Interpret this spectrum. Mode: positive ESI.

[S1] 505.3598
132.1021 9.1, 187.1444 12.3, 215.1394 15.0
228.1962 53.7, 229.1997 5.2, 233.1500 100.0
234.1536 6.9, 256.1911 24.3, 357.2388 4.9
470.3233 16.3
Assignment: Ion formula C24H49N4O7+; adduct and structure open. Another ion of the same compound would help confirm this. Eluted at 5.5 min.

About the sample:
Organism: Pseudomonas sp. GM79
Acquired on: Q Exactive
Method: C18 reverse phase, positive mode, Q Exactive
Strain: Pseudomonas sp. GM79
Extract: methanol-water (1:1)
Material: culture supernatant
Medium: R2A
Title: Populus trees 153 microbial isolates
Tags: Populus tree, Plant-microbiome
MassIVE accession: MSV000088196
